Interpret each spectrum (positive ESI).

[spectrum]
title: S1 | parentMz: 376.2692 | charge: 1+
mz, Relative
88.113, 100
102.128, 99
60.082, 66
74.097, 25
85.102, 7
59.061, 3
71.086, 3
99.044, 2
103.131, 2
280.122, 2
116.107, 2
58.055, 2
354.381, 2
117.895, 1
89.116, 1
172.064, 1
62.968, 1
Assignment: Best ion formula, uncertain: C19H38NO6+. RT = 1831 s Energy setting: 30.
Assigned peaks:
  m/z 85.102 C6H13+

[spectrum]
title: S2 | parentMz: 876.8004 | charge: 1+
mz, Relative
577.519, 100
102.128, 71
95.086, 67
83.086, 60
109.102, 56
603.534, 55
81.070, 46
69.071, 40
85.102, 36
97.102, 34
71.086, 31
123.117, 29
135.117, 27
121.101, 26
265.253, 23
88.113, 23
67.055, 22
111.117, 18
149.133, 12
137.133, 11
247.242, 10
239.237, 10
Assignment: The ion is C55H106NO6+. Class: Glycerolipids. RT = 1806 s Energy setting: 30.
Assigned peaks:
  m/z 67.055 C5H7+
  m/z 69.071 C5H9+
  m/z 71.086 C5H11+
  m/z 81.070 C6H9+
  m/z 83.086 C6H11+
  m/z 85.102 C6H13+
  m/z 95.086 C7H11+
  m/z 97.102 C7H13+
  m/z 109.102 C8H13+
  m/z 111.117 C8H15+
  m/z 121.101 C9H13+
  m/z 123.117 C9H15+
  m/z 135.117 C10H15+
  m/z 137.133 C10H17+
  m/z 149.133 C11H17+
  m/z 239.237 C16H31O+
  m/z 247.242 C18H31+
  m/z 265.253 C18H33O+
  m/z 577.519 C37H69O4+
  m/z 603.534 C39H71O4+

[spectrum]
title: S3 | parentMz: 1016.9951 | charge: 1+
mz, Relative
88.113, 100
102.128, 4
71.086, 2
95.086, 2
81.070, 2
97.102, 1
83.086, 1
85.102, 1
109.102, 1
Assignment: Not annotated. RT = 1787 s Energy setting: 30.

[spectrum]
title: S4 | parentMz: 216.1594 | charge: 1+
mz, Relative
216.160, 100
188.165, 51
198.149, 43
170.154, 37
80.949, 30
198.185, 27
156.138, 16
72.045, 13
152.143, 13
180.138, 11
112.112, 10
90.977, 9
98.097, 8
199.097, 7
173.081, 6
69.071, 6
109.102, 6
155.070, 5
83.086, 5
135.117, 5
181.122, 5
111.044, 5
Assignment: C11H22NO3+; most likely C11H21NO3 as [M+H]+. No structure assigned. RT = 1813 s Energy setting: 30.
Assigned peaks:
  m/z 69.071 C5H9+
  m/z 72.045 C3H6NO+
  m/z 83.086 C6H11+
  m/z 98.097 C6H12N+
  m/z 109.102 C8H13+
  m/z 111.044 C6H7O2+
  m/z 112.112 C7H14N+
  m/z 135.117 C10H15+ loss of CH7NO3
  m/z 152.143 C10H18N+ loss of CH2O2 + H2O
  m/z 156.138 C9H18NO+ loss of C2H4O2
  m/z 170.154 C10H20NO+ loss of CH2O2
  m/z 180.138 C11H18NO+ loss of 2 H2O
  m/z 181.122 C11H17O2+ loss of H2O + NH3
  m/z 188.165 C10H22NO2+ loss of CO
  m/z 198.149 C11H20NO2+ loss of H2O
  m/z 216.160 precursor

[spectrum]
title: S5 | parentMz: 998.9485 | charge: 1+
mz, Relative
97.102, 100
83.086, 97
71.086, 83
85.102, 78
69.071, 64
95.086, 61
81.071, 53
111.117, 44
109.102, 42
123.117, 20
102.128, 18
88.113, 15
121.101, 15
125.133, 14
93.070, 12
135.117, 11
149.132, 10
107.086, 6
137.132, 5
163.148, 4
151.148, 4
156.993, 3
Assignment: The ion is C65H124NO5+. This ion alone may not settle the call. RT = 1787 s Energy setting: 30.
Assigned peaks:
  m/z 69.071 C5H9+
  m/z 71.086 C5H11+
  m/z 81.071 C6H9+
  m/z 83.086 C6H11+
  m/z 85.102 C6H13+
  m/z 88.113 C5H14N+
  m/z 93.070 C7H9+
  m/z 95.086 C7H11+
  m/z 97.102 C7H13+
  m/z 102.128 C6H16N+
  m/z 107.086 C8H11+
  m/z 109.102 C8H13+
  m/z 111.117 C8H15+
  m/z 121.101 C9H13+
  m/z 123.117 C9H15+
  m/z 125.133 C9H17+
  m/z 135.117 C10H15+
  m/z 137.132 C10H17+
  m/z 149.132 C11H17+

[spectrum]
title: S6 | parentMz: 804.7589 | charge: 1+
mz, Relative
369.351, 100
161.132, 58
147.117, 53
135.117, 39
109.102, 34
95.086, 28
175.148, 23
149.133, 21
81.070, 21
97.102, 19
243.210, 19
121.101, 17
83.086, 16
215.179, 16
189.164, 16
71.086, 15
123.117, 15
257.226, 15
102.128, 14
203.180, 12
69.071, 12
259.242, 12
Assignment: Precursor ion composition C55H98NO2+; no structure assigned. RT = 1807 s Energy setting: 30.
Assigned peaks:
  m/z 69.071 C5H9+
  m/z 71.086 C5H11+
  m/z 81.070 C6H9+
  m/z 83.086 C6H11+
  m/z 95.086 C7H11+
  m/z 97.102 C7H13+
  m/z 102.128 C6H16N+
  m/z 109.102 C8H13+
  m/z 121.101 C9H13+
  m/z 123.117 C9H15+
  m/z 135.117 C10H15+
  m/z 147.117 C11H15+
  m/z 149.133 C11H17+
  m/z 161.132 C12H17+
  m/z 175.148 C13H19+
  m/z 189.164 C14H21+
  m/z 203.180 C15H23+
  m/z 215.179 C16H23+
  m/z 243.210 C18H27+
  m/z 257.226 C19H29+
  m/z 259.242 C19H31+
  m/z 369.351 C27H45+

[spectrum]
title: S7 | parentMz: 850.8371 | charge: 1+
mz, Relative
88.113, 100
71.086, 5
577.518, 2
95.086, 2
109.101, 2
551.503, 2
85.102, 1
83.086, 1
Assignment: Unassigned. RT = 1826 s Energy setting: 30.

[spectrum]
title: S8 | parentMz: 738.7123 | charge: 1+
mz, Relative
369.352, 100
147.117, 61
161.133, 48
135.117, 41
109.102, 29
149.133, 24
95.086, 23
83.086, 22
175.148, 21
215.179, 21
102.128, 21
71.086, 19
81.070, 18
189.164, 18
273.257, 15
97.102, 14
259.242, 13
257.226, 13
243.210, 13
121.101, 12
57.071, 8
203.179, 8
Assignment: The ion is C50H92NO2+. RT = 1794 s Energy setting: 30.
Assigned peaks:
  m/z 57.071 C4H9+
  m/z 71.086 C5H11+
  m/z 81.070 C6H9+
  m/z 83.086 C6H11+
  m/z 95.086 C7H11+
  m/z 97.102 C7H13+
  m/z 109.102 C8H13+
  m/z 121.101 C9H13+
  m/z 135.117 C10H15+
  m/z 147.117 C11H15+
  m/z 149.133 C11H17+
  m/z 161.133 C12H17+
  m/z 175.148 C13H19+
  m/z 189.164 C14H21+
  m/z 203.179 C15H23+
  m/z 215.179 C16H23+
  m/z 243.210 C18H27+
  m/z 257.226 C19H29+
  m/z 259.242 C19H31+
  m/z 273.257 C20H33+
  m/z 369.352 C27H45+

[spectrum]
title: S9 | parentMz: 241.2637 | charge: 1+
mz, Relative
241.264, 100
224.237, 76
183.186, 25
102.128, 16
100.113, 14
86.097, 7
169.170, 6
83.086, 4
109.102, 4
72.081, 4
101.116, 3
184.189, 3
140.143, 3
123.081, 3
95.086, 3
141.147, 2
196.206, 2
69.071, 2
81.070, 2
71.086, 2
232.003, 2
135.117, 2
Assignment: The ion is C15H33N2+. RT = 1812 s Energy setting: 30.
Assigned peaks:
  m/z 72.081 C4H10N+
  m/z 83.086 C6H11+
  m/z 86.097 C5H12N+
  m/z 100.113 C6H14N+
  m/z 102.128 C6H16N+
  m/z 109.102 C8H13+
  m/z 140.143 C9H18N+
  m/z 169.170 C10H21N2+ loss of C5H12
  m/z 183.186 C11H23N2+ loss of C4H10
  m/z 224.237 C15H30N+ loss of NH3
  m/z 241.264 precursor

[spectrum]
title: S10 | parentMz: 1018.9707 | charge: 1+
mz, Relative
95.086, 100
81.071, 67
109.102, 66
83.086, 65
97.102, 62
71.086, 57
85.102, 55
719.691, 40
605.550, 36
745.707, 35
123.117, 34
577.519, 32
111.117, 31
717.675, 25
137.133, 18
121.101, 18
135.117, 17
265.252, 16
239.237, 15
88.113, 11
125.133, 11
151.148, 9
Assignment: The ion is C65H128NO6+. RT = 1819 s Energy setting: 30.
Assigned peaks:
  m/z 71.086 C5H11+
  m/z 81.071 C6H9+
  m/z 83.086 C6H11+
  m/z 85.102 C6H13+
  m/z 95.086 C7H11+
  m/z 97.102 C7H13+
  m/z 109.102 C8H13+
  m/z 111.117 C8H15+
  m/z 121.101 C9H13+
  m/z 123.117 C9H15+
  m/z 125.133 C9H17+
  m/z 135.117 C10H15+
  m/z 137.133 C10H17+
  m/z 151.148 C11H19+
  m/z 239.237 C16H31O+
  m/z 265.252 C18H33O+
  m/z 577.519 C37H69O4+
  m/z 605.550 C39H73O4+
  m/z 717.675 C47H89O4+
  m/z 719.691 C47H91O4+
  m/z 745.707 C49H93O4+

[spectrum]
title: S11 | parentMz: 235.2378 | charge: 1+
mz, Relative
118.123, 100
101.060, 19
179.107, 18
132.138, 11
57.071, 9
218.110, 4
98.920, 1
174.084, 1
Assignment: The ion is C12H31N2O2+. RT = 1817 s Energy setting: 30.
Assigned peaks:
  m/z 57.071 C4H9+
  m/z 101.060 C5H9O2+
  m/z 118.123 C6H16NO+
  m/z 132.138 C7H18NO+

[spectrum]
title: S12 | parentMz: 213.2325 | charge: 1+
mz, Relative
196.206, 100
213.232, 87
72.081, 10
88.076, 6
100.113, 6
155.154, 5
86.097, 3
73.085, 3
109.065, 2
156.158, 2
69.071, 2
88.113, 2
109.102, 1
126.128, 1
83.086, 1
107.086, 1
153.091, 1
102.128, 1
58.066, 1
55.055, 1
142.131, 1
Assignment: C13H29N2+; most likely C13H28N2 as [M+H]+. No structure assigned. RT = 1787 s Energy setting: 30.
Ranked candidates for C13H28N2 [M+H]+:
  CCCCCC=CCCCNCCCN, p=0.30
  CC(C)=CCCC(C)CNCCCCN, p=0.03
  other, p=0.67
Assigned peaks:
  m/z 72.081 C4H10N+
  m/z 100.113 C6H14N+
  m/z 155.154 C9H19N2+ loss of C4H10
  m/z 196.206 C13H26N+ loss of NH3
  m/z 213.232 precursor

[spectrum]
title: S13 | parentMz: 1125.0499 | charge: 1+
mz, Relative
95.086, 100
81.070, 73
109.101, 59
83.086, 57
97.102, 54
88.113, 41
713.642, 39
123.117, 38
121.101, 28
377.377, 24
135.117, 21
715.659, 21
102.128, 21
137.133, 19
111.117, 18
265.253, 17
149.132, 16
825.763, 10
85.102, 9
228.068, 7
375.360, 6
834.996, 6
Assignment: The ion is C73H138NO6+. Class: Glycerolipids. RT = 1822 s Energy setting: 30.
Assigned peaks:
  m/z 81.070 C6H9+
  m/z 83.086 C6H11+
  m/z 85.102 C6H13+
  m/z 95.086 C7H11+
  m/z 97.102 C7H13+
  m/z 109.101 C8H13+
  m/z 111.117 C8H15+
  m/z 121.101 C9H13+
  m/z 123.117 C9H15+
  m/z 135.117 C10H15+
  m/z 137.133 C10H17+
  m/z 149.132 C11H17+
  m/z 265.253 C18H33O+
  m/z 377.377 C26H49O+
  m/z 713.642 C47H85O4+
  m/z 715.659 C47H87O4+

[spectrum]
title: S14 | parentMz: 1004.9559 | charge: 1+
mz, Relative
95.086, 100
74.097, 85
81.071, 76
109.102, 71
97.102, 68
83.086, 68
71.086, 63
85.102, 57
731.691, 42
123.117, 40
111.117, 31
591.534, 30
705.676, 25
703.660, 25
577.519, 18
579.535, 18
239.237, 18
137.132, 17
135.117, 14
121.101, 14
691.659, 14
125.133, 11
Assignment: The ion is C64H126NO6+. RT = 1810 s Energy setting: 30.
Assigned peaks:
  m/z 71.086 C5H11+
  m/z 81.071 C6H9+
  m/z 83.086 C6H11+
  m/z 85.102 C6H13+
  m/z 95.086 C7H11+
  m/z 97.102 C7H13+
  m/z 109.102 C8H13+
  m/z 111.117 C8H15+
  m/z 121.101 C9H13+
  m/z 123.117 C9H15+
  m/z 125.133 C9H17+
  m/z 135.117 C10H15+
  m/z 137.132 C10H17+
  m/z 239.237 C16H31O+
  m/z 577.519 C37H69O4+
  m/z 579.535 C37H71O4+
  m/z 591.534 C38H71O4+
  m/z 691.659 C45H87O4+
  m/z 703.660 C46H87O4+
  m/z 705.676 C46H89O4+
  m/z 731.691 C48H91O4+

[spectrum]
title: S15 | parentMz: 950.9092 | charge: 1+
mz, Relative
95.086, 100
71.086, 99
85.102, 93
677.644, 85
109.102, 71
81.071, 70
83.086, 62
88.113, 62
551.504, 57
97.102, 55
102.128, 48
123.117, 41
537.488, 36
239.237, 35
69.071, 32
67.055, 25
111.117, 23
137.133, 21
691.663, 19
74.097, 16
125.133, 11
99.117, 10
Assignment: The ion is C60H120NO6+. Class: Glycerolipids. RT = 1799 s Energy setting: 30.
Assigned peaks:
  m/z 67.055 C5H7+
  m/z 69.071 C5H9+
  m/z 71.086 C5H11+
  m/z 81.071 C6H9+
  m/z 83.086 C6H11+
  m/z 85.102 C6H13+
  m/z 95.086 C7H11+
  m/z 97.102 C7H13+
  m/z 99.117 C7H15+
  m/z 109.102 C8H13+
  m/z 111.117 C8H15+
  m/z 123.117 C9H15+
  m/z 125.133 C9H17+
  m/z 137.133 C10H17+
  m/z 239.237 C16H31O+
  m/z 537.488 C34H65O4+
  m/z 551.504 C35H67O4+
  m/z 677.644 C44H85O4+
  m/z 691.663 C45H87O4+

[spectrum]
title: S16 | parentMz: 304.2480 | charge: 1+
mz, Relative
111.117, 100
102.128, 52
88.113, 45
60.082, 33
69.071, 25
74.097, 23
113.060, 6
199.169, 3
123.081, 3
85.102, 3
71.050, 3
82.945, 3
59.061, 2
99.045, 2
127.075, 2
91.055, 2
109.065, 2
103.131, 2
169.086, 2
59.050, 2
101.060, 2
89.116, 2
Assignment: The ion is C16H34NO4+. RT = 1810 s Energy setting: 30.
Assigned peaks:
  m/z 69.071 C5H9+
  m/z 111.117 C8H15+
  m/z 113.060 C6H9O2+

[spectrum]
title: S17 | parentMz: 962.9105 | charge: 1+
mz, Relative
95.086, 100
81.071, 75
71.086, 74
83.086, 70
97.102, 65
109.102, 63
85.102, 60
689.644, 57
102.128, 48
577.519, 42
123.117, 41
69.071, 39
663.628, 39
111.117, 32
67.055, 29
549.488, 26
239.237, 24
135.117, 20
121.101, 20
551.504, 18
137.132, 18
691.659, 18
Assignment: The ion is C61H120NO6+. Class: Glycerolipids. RT = 1789 s Energy setting: 30.
Assigned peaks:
  m/z 67.055 C5H7+
  m/z 69.071 C5H9+
  m/z 71.086 C5H11+
  m/z 81.071 C6H9+
  m/z 83.086 C6H11+
  m/z 85.102 C6H13+
  m/z 95.086 C7H11+
  m/z 97.102 C7H13+
  m/z 109.102 C8H13+
  m/z 111.117 C8H15+
  m/z 121.101 C9H13+
  m/z 123.117 C9H15+
  m/z 135.117 C10H15+
  m/z 137.132 C10H17+
  m/z 239.237 C16H31O+
  m/z 549.488 C35H65O4+
  m/z 551.504 C35H67O4+
  m/z 577.519 C37H69O4+
  m/z 663.628 C43H83O4+
  m/z 689.644 C45H85O4+
  m/z 691.659 C45H87O4+

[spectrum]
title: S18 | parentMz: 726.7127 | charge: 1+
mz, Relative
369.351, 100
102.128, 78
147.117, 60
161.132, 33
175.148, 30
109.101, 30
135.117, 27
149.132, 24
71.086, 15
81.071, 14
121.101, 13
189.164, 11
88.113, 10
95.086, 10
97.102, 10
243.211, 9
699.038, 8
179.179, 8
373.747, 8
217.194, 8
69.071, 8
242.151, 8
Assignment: The ion is C49H92NO2+. RT = 1812 s Energy setting: 30.
Assigned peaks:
  m/z 69.071 C5H9+
  m/z 71.086 C5H11+
  m/z 81.071 C6H9+
  m/z 95.086 C7H11+
  m/z 97.102 C7H13+
  m/z 109.101 C8H13+
  m/z 121.101 C9H13+
  m/z 135.117 C10H15+
  m/z 147.117 C11H15+
  m/z 149.132 C11H17+
  m/z 161.132 C12H17+
  m/z 175.148 C13H19+
  m/z 179.179 C13H23+
  m/z 189.164 C14H21+
  m/z 217.194 C16H25+
  m/z 243.211 C18H27+
  m/z 369.351 C27H45+

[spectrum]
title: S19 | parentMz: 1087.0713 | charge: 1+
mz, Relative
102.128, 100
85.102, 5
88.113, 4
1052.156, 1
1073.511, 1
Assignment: Unknown. RT = 1827 s Energy setting: 30.

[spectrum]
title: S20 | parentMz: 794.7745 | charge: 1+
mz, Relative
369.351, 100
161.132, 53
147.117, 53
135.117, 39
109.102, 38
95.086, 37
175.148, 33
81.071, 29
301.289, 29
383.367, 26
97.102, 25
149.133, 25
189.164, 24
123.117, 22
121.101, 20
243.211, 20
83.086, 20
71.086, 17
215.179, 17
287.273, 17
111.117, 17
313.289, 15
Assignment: Best ion formula, uncertain: C54H100NO2+. RT = 1834 s Energy setting: 30.
Assigned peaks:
  m/z 71.086 C5H11+
  m/z 81.071 C6H9+
  m/z 83.086 C6H11+
  m/z 95.086 C7H11+
  m/z 97.102 C7H13+
  m/z 109.102 C8H13+
  m/z 111.117 C8H15+
  m/z 121.101 C9H13+
  m/z 123.117 C9H15+
  m/z 135.117 C10H15+
  m/z 147.117 C11H15+
  m/z 149.133 C11H17+
  m/z 161.132 C12H17+
  m/z 175.148 C13H19+
  m/z 189.164 C14H21+
  m/z 215.179 C16H23+
  m/z 243.211 C18H27+
  m/z 287.273 C21H35+
  m/z 301.289 C22H37+
  m/z 313.289 C23H37+
  m/z 369.351 C27H45+
  m/z 383.367 C28H47+

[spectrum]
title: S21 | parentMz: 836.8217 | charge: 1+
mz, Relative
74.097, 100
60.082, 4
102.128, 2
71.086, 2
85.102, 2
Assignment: Unknown. RT = 1830 s Energy setting: 30.

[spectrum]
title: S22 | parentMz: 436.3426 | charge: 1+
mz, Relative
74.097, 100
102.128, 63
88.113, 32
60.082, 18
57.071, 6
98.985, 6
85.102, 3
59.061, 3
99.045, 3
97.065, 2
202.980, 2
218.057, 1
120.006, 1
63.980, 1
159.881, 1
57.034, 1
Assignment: The ion is C26H46NO4+. RT = 1824 s Energy setting: 30.
Assigned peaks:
  m/z 57.071 C4H9+
  m/z 60.082 C3H10N+
  m/z 74.097 C4H12N+
  m/z 88.113 C5H14N+
  m/z 102.128 C6H16N+

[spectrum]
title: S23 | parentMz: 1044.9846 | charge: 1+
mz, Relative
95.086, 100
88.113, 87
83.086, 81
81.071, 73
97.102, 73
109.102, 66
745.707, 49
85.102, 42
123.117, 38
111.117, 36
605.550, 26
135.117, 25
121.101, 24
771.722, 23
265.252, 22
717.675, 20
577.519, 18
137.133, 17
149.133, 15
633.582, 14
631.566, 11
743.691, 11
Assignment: The ion is C67H130NO6+. Class: Glycerolipids. RT = 1810 s Energy setting: 30.
Assigned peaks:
  m/z 81.071 C6H9+
  m/z 83.086 C6H11+
  m/z 85.102 C6H13+
  m/z 95.086 C7H11+
  m/z 97.102 C7H13+
  m/z 109.102 C8H13+
  m/z 111.117 C8H15+
  m/z 121.101 C9H13+
  m/z 123.117 C9H15+
  m/z 135.117 C10H15+
  m/z 137.133 C10H17+
  m/z 149.133 C11H17+
  m/z 265.252 C18H33O+
  m/z 577.519 C37H69O4+
  m/z 605.550 C39H73O4+
  m/z 631.566 C41H75O4+
  m/z 633.582 C41H77O4+
  m/z 717.675 C47H89O4+
  m/z 743.691 C49H91O4+
  m/z 745.707 C49H93O4+
  m/z 771.722 C51H95O4+

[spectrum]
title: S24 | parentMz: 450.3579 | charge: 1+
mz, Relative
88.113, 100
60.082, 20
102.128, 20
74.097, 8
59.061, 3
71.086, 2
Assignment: Precursor ion composition C27H48NO4+; no structure assigned. RT = 1812 s Energy setting: 30.
Assigned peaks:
  m/z 60.082 C3H10N+
  m/z 74.097 C4H12N+
  m/z 88.113 C5H14N+
  m/z 102.128 C6H16N+

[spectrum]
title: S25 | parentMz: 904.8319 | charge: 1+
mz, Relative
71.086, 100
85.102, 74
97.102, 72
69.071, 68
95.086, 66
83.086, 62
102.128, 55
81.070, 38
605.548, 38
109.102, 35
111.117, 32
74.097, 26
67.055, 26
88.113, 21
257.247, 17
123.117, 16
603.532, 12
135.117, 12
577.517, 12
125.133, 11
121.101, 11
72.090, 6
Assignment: The ion is C57H110NO6+. RT = 1792 s Energy setting: 30.
Assigned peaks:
  m/z 67.055 C5H7+
  m/z 69.071 C5H9+
  m/z 71.086 C5H11+
  m/z 81.070 C6H9+
  m/z 83.086 C6H11+
  m/z 85.102 C6H13+
  m/z 95.086 C7H11+
  m/z 97.102 C7H13+
  m/z 109.102 C8H13+
  m/z 111.117 C8H15+
  m/z 121.101 C9H13+
  m/z 123.117 C9H15+
  m/z 125.133 C9H17+
  m/z 135.117 C10H15+
  m/z 257.247 C16H33O2+
  m/z 577.517 C37H69O4+
  m/z 603.532 C39H71O4+
  m/z 605.548 C39H73O4+

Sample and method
Sample origin: Homo sapiens
Mass spectrometer: Thermo Q Exactive Orbitrap
Preparation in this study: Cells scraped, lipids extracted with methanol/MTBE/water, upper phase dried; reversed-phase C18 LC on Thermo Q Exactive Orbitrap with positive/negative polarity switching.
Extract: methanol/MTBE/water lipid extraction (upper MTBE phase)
Strain: MiaPaCa-2
Material: pancreatic cancer cells
This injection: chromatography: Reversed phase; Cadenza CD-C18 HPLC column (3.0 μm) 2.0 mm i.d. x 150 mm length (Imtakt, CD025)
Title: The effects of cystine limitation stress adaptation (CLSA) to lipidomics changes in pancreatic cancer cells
